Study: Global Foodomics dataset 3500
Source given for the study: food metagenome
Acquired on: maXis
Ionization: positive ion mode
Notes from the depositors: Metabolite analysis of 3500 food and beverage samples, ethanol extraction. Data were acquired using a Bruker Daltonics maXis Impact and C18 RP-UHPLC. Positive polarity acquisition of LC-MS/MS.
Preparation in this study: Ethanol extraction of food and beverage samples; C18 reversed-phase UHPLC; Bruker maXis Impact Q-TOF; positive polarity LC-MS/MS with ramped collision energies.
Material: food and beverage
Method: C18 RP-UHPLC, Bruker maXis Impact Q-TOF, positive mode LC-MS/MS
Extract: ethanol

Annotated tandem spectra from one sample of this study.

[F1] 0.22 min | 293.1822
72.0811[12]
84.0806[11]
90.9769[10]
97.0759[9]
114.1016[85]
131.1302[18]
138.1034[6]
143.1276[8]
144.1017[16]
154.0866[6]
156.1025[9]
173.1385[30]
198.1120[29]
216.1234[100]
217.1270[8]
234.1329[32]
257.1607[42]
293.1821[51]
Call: Likely formula C11H24N4O5 ([M+H]+, ion C11H25N4O5+). (p = 0.91).
Annotated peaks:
  293.1821: C11H25N4O5+ (precursor)
  257.1607: C11H21N4O3+ (2 H2O lost)
  234.1329: C10H20NO5+ (CH5N3 lost)
  216.1234: C10H18NO4+ (CH7N3O lost)
  198.1120: C10H16NO3+ (CH9N3O2 lost)
  156.1025: C8H14NO2+ (C3H11N3O3 lost)
  154.0866: C8H12NO2+ (C3H13N3O3 lost)
  144.1017: C7H14NO2+ (C4H11N3O3 lost)
  114.1016: C5H12N3+ (C6H13NO5 lost)
  97.0759: C5H9N2+ (C6H16N2O5 lost)
  84.0806: C5H10N+
  72.0811: C4H10N+
Structure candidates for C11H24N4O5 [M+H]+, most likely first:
  NC(N)=NCCCCNCC(=O)C(O)C(O)C(O)CO (in silico), p=0.06
  NC(N)=NCCCCNC(C=O)C(O)C(O)C(O)CO (in silico), p=0.05
  none of these, p=0.89

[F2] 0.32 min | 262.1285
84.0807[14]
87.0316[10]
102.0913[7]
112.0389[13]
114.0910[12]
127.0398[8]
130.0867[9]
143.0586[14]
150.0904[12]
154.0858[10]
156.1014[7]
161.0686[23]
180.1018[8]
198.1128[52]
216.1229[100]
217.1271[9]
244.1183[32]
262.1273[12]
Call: Ion formula C11H20NO6+; adduct and structure open. Class: Carboxylic acids and derivatives. (p = 0.99).
Annotated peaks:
  262.1273: C11H20NO6+ (precursor)
  244.1183: C11H18NO5+ (H2O lost)
  216.1229: C10H18NO4+ (CH2O2 lost)
  198.1128: C10H16NO3+ (CH2O2 + H2O lost)
  180.1018: C10H14NO2+ (CH6O4 lost)
  156.1014: C8H14NO2+ (C3H6O4 lost)
  154.0858: C8H12NO2+ (C3H8O4 lost)
  150.0904: C9H12NO+ (C2H8O5 lost)
  130.0867: C6H12NO2+ (C5H8O4 lost)
  127.0398: C6H7O3+ (C5H13NO3 lost)
  114.0910: C6H12NO+ (C5H8O5 lost)
  112.0389: C5H6NO2+ (C6H14O4 lost)
  102.0913: C5H12NO+ (C6H8O5 lost)
  84.0807: C5H10N+ (C6H10O6 lost)

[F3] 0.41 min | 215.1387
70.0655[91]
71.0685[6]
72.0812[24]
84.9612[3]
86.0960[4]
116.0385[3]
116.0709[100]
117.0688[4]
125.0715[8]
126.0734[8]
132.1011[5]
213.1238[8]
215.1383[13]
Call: Likely formula C10H18N2O3 ([M+H]+, ion C10H19N2O3+). Class: Carboxylic acids and derivatives. (p = 0.99).
Annotated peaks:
  215.1383: C10H19N2O3+ (precursor)
  132.1011: C6H14NO2+ (C4H5NO lost)
  125.0715: C6H9N2O+ (C4H10O2 lost)
  116.0709: C5H10NO2+ (C5H9NO lost)
  86.0960: C5H12N+ (C5H7NO3 lost)
  72.0812: C4H10N+ (C6H9NO3 lost)
  70.0655: C4H8N+ (C6H11NO3 lost)

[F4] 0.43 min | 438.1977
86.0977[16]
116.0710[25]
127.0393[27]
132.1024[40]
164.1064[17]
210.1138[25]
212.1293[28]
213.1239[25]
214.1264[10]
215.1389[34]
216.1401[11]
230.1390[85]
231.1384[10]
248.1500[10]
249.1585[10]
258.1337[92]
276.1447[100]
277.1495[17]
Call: Ion formula C18H32NO11+; adduct and structure open. (p = 0.92).
Annotated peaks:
  276.1447: C12H22NO6+ (C6H10O5 lost)
  258.1337: C12H20NO5+ (C6H12O6 lost)
  248.1500: C11H22NO5+ (C7H10O6 lost)
  231.1384: C15H19O2+
  230.1390: C11H20NO4+
  164.1064: C10H14NO+
  132.1024: C6H14NO2+
  127.0393: C6H7O3+
  116.0710: C5H10NO2+
Structure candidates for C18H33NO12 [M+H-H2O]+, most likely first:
  CC(C)CC(NCC1(O)OC(CO)C(OC2OC(CO)C(O)C(O)C2O)C1O)C(=O)O, p=0.10
  CC(C)CC(NCC1(O)OCC(O)C(OC2OC(CO)C(O)C(O)C2O)C1O)C(=O)O, p=0.04
  none of these, p=0.86

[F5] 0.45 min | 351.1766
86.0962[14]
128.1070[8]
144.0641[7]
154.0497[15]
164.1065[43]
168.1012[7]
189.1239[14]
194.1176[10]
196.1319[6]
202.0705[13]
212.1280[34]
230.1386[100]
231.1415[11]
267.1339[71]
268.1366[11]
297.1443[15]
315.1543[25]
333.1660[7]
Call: Likely formula C14H26N2O8 ([M+H]+, ion C14H27N2O8+). Class: Carboxylic acids and derivatives. (p = 0.99).
Annotated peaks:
  333.1660: C14H25N2O7+ (H2O lost)
  315.1543: C14H23N2O6+ (2 H2O lost)
  297.1443: C14H21N2O5+ (3 H2O lost)
  267.1339: C13H19N2O4+ (CH8O4 lost)
  230.1386: C11H20NO4+ (C3H7NO4 lost)
  212.1280: C11H18NO3+ (C3H9NO5 lost)
  202.0705: C8H12NO5+ (C6H15NO3 lost)
  194.1176: C11H16NO2+ (C3H11NO6 lost)
  189.1239: C8H17N2O3+ (C6H10O5 lost)
  168.1012: C9H14NO2+ (C5H13NO6 lost)
  164.1065: C10H14NO+ (C4H13NO7 lost)
  154.0497: C7H8NO3+ (C7H19NO5 lost)
  128.1070: C7H14NO+
  86.0962: C5H12N+
Structure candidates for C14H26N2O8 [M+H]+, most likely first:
  CC(C)CC(NCC(=O)C(O)C(O)C(O)CO)C(=O)NCC(=O)O (in silico), p=0.10
  CCC(C)C(NCC(=O)C(O)C(O)C(O)CO)C(=O)NCC(=O)O (in silico), p=0.04
  none of these, p=0.86

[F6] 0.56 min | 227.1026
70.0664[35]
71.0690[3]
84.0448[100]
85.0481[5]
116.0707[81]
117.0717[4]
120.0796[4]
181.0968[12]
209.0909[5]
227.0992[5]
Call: Level 2: PyroGlu-Pro | C10H14N2O4 | [M+H]+ | O=C1CCC(C(=O)N2CCCC2C(=O)O)N1. Belongs to Organic acids and derivatives > Carboxylic acids and derivatives.
Annotated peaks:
  209.0909: C10H13N2O3+ (H2O lost)
  181.0968: C9H13N2O2+ (CH2O2 lost)
  116.0707: C5H10NO2+ (C5H5NO2 lost)
  84.0448: C4H6NO+ from *C1CCC(=O)N1

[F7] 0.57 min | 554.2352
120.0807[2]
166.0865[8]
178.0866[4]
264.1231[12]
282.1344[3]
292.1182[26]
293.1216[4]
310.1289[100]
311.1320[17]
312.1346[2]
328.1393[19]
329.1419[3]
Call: No confident match or formula.

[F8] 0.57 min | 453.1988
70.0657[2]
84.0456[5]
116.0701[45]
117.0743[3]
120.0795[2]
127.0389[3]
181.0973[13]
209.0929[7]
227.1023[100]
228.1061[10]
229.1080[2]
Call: Ion formula C20H29N4O8+; adduct and structure open. (p = 0.93).
Annotated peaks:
  227.1023: C10H15N2O4+
  181.0973: C9H13N2O2+
  116.0701: C5H10NO2+

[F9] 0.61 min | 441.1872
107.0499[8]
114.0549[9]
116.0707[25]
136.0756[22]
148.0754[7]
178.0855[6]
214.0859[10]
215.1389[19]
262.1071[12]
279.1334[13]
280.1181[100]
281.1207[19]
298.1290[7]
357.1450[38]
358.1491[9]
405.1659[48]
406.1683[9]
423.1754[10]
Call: Likely formula C20H28N2O9 ([M+H]+, ion C20H29N2O9+). Class: Carboxylic acids and derivatives. (p = 0.95).
Annotated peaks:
  423.1754: C20H27N2O8+ (H2O lost)
  405.1659: C20H25N2O7+ (2 H2O lost)
  357.1450: C19H21N2O5+ (CH8O4 lost)
  298.1290: C14H20NO6+ (C6H9NO3 lost)
  280.1181: C14H18NO5+ (C6H11NO4 lost)
  279.1334: C14H19N2O4+ (C6H10O5 lost)
  262.1071: C14H16NO4+ (C6H13NO5 lost)
  215.1389: C10H19N2O3+
  214.0859: C13H12NO2+
  178.0855: C10H12NO2+
  148.0754: C9H10NO+
  136.0756: C8H10NO+
  116.0707: C5H10NO2+
  114.0549: C5H8NO2+
  107.0499: C7H7O+
Structure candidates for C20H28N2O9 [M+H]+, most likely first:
  O=C(CNC(Cc1ccc(O)cc1)C(=O)N1CCCC1C(=O)O)C(O)C(O)C(O)CO (in silico), p=0.07
  O=C(O)C1CCCN1C(=O)C(Cc1ccc(O)cc1)NCC1(O)OC(CO)C(O)C1O (in silico), p=0.06
  none of these, p=0.87

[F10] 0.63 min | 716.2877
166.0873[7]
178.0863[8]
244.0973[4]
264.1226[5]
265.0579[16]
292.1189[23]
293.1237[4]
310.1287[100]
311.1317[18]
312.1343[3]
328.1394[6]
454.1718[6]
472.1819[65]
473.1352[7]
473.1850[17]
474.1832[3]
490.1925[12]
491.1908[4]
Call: No annotation.

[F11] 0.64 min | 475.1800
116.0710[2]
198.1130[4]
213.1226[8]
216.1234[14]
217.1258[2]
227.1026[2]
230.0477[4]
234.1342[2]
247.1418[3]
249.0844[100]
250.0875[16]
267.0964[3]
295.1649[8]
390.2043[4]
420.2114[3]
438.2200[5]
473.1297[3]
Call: Ion formula C20H28N4NaO8+; adduct and structure open. (p = 0.96).
Annotated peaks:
  295.1649: C15H23N2O4+ (C5H5N2NaO4 lost)
  249.0844: C10H14N2NaO4+
  216.1234: C10H18NO4+
  213.1226: C10H17N2O3+

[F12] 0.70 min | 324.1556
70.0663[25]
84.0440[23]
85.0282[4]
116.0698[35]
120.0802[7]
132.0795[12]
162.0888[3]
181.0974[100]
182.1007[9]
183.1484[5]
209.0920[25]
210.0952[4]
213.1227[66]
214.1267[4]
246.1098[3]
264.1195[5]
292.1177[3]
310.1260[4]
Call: Likely formula C15H21N3O5 ([M+H]+, ion C15H22N3O5+). (p = 0.97).
Annotated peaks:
  213.1227: C10H17N2O3+ (C5H5NO2 lost)
  209.0920: C10H13N2O3+ (C5H9NO2 lost)
  183.1484: C10H19N2O+ (C5H3NO4 lost)
  181.0974: C9H13N2O2+ (C6H9NO3 lost)
  120.0802: C8H10N+
  116.0698: C5H10NO2+
  85.0282: C4H5O2+
  84.0440: C4H6NO+
Structure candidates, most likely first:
  O=C1CCC(C(=O)N2CCCC2C(=O)N2CCCC2C(=O)O)N1 as [M+H]+ (in silico), p=0.19
  Glu-Pro-Pro, NC(CCC(=O)O)C(=O)N1CCCC1C(=O)N1CCCC1C(=O)O as [M+H-H2O]+, p=0.04
  none of these, p=0.77

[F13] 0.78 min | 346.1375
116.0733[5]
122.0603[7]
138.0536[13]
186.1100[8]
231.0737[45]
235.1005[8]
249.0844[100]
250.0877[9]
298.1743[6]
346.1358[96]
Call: Ion formula C15H21N3NaO5+; adduct and structure open. (p = 0.95).
Annotated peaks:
  346.1358: C15H21N3NaO5+ (precursor)
  249.0844: C10H14N2NaO4+ (C5H7NO lost)
  231.0737: C10H12N2NaO3+ (C5H9NO2 lost)
  186.1100: C7H17NNaO3+ (C8H4N2O2 lost)
  122.0603: C7H8NO+

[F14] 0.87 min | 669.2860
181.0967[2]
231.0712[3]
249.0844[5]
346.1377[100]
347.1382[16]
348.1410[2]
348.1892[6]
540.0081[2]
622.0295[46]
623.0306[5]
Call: Likely formula C15H21N3O5 ([2M+Na]+, ion C30H42N6NaO10+). Another ion of the same compound would help confirm this. (p = 0.92).
Annotated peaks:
  348.1892: C16H27N3NaO4+
  346.1377: C15H21N3NaO5+
  249.0844: C10H14N2NaO4+

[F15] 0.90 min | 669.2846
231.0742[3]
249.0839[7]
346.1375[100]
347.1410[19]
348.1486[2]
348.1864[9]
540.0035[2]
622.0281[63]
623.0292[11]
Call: No confident match or formula.

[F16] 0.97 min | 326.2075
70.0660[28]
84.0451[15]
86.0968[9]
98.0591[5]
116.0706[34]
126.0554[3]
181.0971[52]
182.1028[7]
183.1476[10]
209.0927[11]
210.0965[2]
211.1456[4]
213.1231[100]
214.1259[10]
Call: Likely formula C16H27N3O4 ([M+H]+, ion C16H28N3O4+). Class: Polypeptides. (p = 1.00).
Annotated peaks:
  213.1231: C10H17N2O3+ (C6H11NO lost)
  209.0927: C10H13N2O3+ (C6H15NO lost)
  181.0971: C9H13N2O2+ (C7H15NO2 lost)
  116.0706: C5H10NO2+
  98.0591: C5H8NO+
  86.0968: C5H12N+
  84.0451: C4H6NO+
  70.0660: C4H8N+
Structure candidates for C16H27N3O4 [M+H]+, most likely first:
  Ile-Pro-Pro, CCC(C)C(N)C(=O)N1CCCC1C(=O)N1CCCC1C(=O)O, p=0.20
  Leu-Pro-Pro, CC(C)CC(N)C(=O)N1CCCC1C(=O)N1CCCC1C(=O)O, p=0.13
  none of these, p=0.67

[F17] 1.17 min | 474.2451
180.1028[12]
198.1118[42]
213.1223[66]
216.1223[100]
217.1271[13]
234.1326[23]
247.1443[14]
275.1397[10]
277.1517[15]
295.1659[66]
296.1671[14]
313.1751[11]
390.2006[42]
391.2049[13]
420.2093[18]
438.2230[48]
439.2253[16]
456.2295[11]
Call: Likely formula C21H35N3O9 ([M+H]+, ion C21H36N3O9+). (p = 0.94).
Annotated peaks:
  438.2230: C21H32N3O7+ (2 H2O lost)
  420.2093: C18H32N2O9+•
  390.2006: C20H28N3O5+ (CH8O4 lost)
  313.1751: C15H25N2O5+ (C6H11NO4 lost)
  295.1659: C15H23N2O4+ (C6H13NO5 lost)
  247.1443: C14H19N2O2+
  234.1326: C10H20NO5+
  216.1223: C10H18NO4+
  213.1223: C10H17N2O3+
  198.1118: C10H16NO3+
Structure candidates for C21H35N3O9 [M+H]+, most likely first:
  CC(C)C(NCC(=O)C(O)C(O)C(O)CO)C(=O)N1CCCC1C(=O)N1CCCC1C(=O)O (in silico), p=0.21
  none of these, p=0.79

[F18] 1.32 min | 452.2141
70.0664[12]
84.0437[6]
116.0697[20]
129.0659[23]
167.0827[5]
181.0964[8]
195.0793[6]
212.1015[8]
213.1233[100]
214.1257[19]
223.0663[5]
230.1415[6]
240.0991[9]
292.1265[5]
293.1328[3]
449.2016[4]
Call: Likely formula C20H29N5O7 ([M+H]+, ion C20H30N5O7+). Class: Polypeptides. (p = 0.99).
Annotated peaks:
  223.0663: C5H11N4O6+
  213.1233: C10H17N2O3+
  181.0964: C9H13N2O2+
  129.0659: C5H9N2O2+
  116.0697: C5H10NO2+
  84.0437: C4H6NO+
Structure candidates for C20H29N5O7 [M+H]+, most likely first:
  NC(=O)CCC(NC(=O)C1CCC(=O)N1)C(=O)N1CCCC1C(=O)N1CCCC1C(=O)O (in silico), p=0.21
  none of these, p=0.79

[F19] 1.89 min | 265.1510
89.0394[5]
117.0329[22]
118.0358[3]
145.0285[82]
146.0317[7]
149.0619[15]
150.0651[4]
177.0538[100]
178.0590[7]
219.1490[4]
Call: No confident match or formula.

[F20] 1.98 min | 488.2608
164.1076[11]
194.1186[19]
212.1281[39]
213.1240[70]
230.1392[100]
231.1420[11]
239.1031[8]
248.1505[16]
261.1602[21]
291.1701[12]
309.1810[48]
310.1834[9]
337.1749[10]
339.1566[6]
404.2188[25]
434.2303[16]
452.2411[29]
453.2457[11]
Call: Likely formula C22H37N3O9 ([M+H]+, ion C22H38N3O9+). (p = 0.94).
Annotated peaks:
  404.2188: C21H30N3O5+ (CH8O4 lost)
  337.1749: C17H25N2O5+ (C5H13NO4 lost)
  309.1810: C16H25N2O4+ (C6H13NO5 lost)
  291.1701: C16H23N2O3+ (C6H15NO6 lost)
  261.1602: C15H21N2O2+
  239.1031: C11H15N2O4+
  230.1392: C11H20NO4+
  213.1240: C10H17N2O3+
  212.1281: C11H18NO3+
  164.1076: C10H14NO+
Structure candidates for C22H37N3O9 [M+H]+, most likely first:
  CC(C)CC(NCC(=O)C(O)C(O)C(O)CO)C(=O)N1CCCC1C(=O)N1CCCC1C(=O)O (in silico), p=0.10
  CCC(C)C(NCC(=O)C(O)C(O)C(O)CO)C(=O)N1CCCC1C(=O)N1CCCC1C(=O)O (in silico), p=0.06
  none of these, p=0.84

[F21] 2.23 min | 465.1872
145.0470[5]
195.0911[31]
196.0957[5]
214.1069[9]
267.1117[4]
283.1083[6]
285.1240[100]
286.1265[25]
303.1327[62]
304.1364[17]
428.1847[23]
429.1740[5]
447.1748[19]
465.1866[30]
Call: Likely formula C22H28N2O9 ([M+H]+, ion C22H29N2O9+). Class: Harmala alkaloids. (p = 0.96).
Annotated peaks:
  465.1866: C22H29N2O9+ (precursor)
  447.1748: C22H27N2O8+ (H2O lost)
  303.1327: C16H19N2O4+ (C6H10O5 lost)
  285.1240: C16H17N2O3+ (C6H12O6 lost)
  283.1083: C16H15N2O3+ (C6H14O6 lost)
  267.1117: C16H15N2O2+ (C6H14O7 lost)
  214.1069: C10H16NO4+
  195.0911: C13H11N2+

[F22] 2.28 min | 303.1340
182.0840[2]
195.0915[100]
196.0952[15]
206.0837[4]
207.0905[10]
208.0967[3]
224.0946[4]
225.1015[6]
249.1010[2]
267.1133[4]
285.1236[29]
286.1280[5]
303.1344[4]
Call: Ion formula C16H19N2O4+; adduct and structure open. Class: Harmala alkaloids. (p = 1.00).
Annotated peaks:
  303.1344: C16H19N2O4+ (precursor)
  285.1236: C16H17N2O3+ (H2O lost)
  225.1015: C14H13N2O+ (C2H6O3 lost)
  195.0915: C13H11N2+ (C3H8O4 lost)

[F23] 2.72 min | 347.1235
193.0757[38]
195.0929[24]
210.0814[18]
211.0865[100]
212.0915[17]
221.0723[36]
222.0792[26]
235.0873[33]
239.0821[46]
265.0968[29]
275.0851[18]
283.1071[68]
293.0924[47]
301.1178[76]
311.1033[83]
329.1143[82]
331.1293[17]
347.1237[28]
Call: Likely formula C17H18N2O6 ([M+H]+, ion C17H19N2O6+). (p = 0.99).
Annotated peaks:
  347.1237: C17H19N2O6+ (precursor)
  311.1033: C17H15N2O4+ (2 H2O lost)
  301.1178: C16H17N2O4+ (CH2O2 lost)
  293.0924: C17H13N2O3+ (3 H2O lost)
  283.1071: C16H15N2O3+ (CH2O2 + H2O lost)
  265.0968: C16H13N2O2+ (CH6O4 lost)
  239.0821: C14H11N2O2+ (C3H8O4 lost)
  235.0873: C15H11N2O+ (C2H8O5 lost)
  222.0792: C14H10N2O+•
  211.0865: C13H11N2O+ (C4H8O5 lost)
  193.0757: C13H9N2+ (C4H10O6 lost)
Structure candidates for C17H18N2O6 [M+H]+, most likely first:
  O=C(O)c1cc2c([nH]c3ccccc32)c(C(O)CC(O)C(O)CO)n1 (in silico), p=0.14
  none of these, p=0.86

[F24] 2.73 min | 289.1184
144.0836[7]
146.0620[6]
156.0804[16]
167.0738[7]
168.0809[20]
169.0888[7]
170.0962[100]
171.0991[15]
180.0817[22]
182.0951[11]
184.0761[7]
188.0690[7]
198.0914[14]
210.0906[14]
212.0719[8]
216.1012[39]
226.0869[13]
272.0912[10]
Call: Likely formula C15H16N2O4 ([M+H]+, ion C15H17N2O4+). (p = 0.99).
Annotated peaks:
  272.0912: C15H14NO4+ (NH3 lost)
  226.0869: C14H12NO2+ (CH5NO2 lost)
  216.1012: C13H14NO2+ (C2H3NO2 lost)
  210.0906: C14H12NO+ (CH5NO3 lost)
  198.0914: C13H12NO+ (C2H5NO3 lost)
  184.0761: C12H10NO+ (C3H7NO3 lost)
  170.0962: C12H12N+ (C3H5NO4 lost)
  168.0809: C12H10N+ (C3H7NO4 lost)
  156.0804: C11H10N+ (C4H7NO4 lost)
Structure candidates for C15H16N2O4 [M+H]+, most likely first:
  O=C(O)CCC1NC(C(=O)O)Cc2c1[nH]c1ccccc21, p=0.49
  O=C(O)CCC1(C(=O)O)NCCc2c1[nH]c1ccccc21, p=0.09
  none of these, p=0.42

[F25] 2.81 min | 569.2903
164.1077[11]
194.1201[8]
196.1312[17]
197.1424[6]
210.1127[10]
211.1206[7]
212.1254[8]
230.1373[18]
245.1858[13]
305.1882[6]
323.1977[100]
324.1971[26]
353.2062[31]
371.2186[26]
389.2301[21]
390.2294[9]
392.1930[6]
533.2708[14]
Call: Not annotated.

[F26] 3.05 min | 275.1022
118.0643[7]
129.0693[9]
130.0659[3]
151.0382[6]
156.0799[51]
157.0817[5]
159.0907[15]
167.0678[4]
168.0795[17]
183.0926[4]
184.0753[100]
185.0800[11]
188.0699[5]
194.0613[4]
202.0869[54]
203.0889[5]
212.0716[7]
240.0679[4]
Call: Unassigned.

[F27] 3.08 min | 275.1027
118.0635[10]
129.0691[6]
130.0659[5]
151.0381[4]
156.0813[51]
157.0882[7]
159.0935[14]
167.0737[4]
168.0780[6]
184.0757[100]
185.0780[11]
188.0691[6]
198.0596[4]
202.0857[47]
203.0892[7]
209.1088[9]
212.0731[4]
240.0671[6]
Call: No annotation.

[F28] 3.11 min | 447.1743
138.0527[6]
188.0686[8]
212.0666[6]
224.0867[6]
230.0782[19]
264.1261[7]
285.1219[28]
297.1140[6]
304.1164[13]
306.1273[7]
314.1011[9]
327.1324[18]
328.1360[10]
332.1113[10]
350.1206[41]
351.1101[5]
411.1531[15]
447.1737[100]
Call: Likely formula C20H28N2O8 ([M+Na]+, ion C20H28N2NaO8+). Class: Carboxylic acids and derivatives. Another ion of the same compound would help confirm this. (p = 0.92).
Annotated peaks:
  447.1737: C20H28N2NaO8+ (precursor)
  350.1206: C15H21NNaO7+ (C5H7NO lost)
  328.1360: C13H23NNaO7+ (C7H5NO lost)
  327.1324: C16H20N2NaO4+ (C4H8O4 lost)
  314.1011: C17H16NO5+ (C3H12NNaO3 lost)
  304.1164: C14H19NNaO5+ (C6H9NO3 lost)
  285.1219: C14H18N2NaO3+ (C6H10O5 lost)
  264.1261: C17H16N2O+•
  230.0782: C11H13NNaO3+
  188.0686: C9H11NNaO2+
  138.0527: C5H9NNaO2+

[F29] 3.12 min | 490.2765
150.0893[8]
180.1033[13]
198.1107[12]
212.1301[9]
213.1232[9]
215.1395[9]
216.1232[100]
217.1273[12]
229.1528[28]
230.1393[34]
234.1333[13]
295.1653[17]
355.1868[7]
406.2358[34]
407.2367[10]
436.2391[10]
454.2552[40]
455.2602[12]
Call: Likely formula C22H39N3O9 ([M+H]+, ion C22H40N3O9+). Class: Carboxylic acids and derivatives. (p = 0.95).
Annotated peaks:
  454.2552: C22H36N3O7+ (2 H2O lost)
  355.1868: C17H27N2O6+ (C5H13NO3 lost)
  295.1653: C15H23N2O4+ (C7H17NO5 lost)
  234.1333: C10H20NO5+
  230.1393: C11H20NO4+
  216.1232: C10H18NO4+
  215.1395: C10H19N2O3+
  213.1232: C10H17N2O3+
Structure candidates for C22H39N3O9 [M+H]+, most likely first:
  CC(C)CC(NC(=O)C1CCCN1C(=O)C(NCC(=O)C(O)C(O)C(O)CO)C(C)C)C(=O)O (in silico), p=0.06
  CCC(C)C(NC(=O)C1CCCN1C(=O)C(NCC(=O)C(O)C(O)C(O)CO)C(C)C)C(=O)O (in silico), p=0.05
  none of these, p=0.89
